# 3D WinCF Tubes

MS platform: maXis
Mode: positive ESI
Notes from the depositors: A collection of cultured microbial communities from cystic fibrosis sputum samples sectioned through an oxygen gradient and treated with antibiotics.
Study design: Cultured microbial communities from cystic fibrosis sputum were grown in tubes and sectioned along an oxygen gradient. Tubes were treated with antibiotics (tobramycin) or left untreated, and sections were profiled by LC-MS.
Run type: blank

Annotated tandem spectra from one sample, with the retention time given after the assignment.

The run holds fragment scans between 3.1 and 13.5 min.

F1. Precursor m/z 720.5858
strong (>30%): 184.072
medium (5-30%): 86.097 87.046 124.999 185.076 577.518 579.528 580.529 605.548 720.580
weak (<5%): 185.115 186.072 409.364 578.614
Fragments: 605.548 C39H73O4+, 577.518 C37H69O4+. Lipid: PC O-32:0 (C40H82NO7P, [M+H]+). Retention 8.9 min.

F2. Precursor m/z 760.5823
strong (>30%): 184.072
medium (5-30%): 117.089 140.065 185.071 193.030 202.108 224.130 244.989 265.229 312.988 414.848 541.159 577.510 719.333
[M+H]+ of PC 34:1, C42H82NO8P (rule-based lipid annotation). Retention 6.3 min.

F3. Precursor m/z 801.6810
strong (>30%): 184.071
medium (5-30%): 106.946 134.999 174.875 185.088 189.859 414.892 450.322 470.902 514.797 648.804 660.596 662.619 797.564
sphingomyelin; SM 41:1;O2; C46H93N2O6P; [M+H]+. Retention 7.1 min.

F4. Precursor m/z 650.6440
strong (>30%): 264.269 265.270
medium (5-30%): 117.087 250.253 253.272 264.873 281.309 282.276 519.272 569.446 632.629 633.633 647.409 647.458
Peaks explained: 632.629 C42H82NO2+, 282.276 C18H36NO+, 264.269 C18H34N+, 250.253 C17H32N+. Cer 18:1;O2/24:0, C42H83NO3, [M+H]+; ceramide by its class-specific fragments. Retention 9.7 min.

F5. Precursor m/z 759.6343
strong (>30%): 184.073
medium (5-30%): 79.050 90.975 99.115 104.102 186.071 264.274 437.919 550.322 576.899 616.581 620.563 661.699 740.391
Level 3: SM 38:1;O2 | C43H87N2O6P | [M+H]+. Retention 13.4 min.

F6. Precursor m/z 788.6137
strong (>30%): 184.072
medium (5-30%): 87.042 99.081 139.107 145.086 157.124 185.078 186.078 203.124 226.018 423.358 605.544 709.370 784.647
Fragments: 145.086 C7H13O3+, 99.081 C6H11O+. [M+H]+ of PC 36:1, C44H86NO8P (rule-based lipid annotation). Retention 11.3 min.
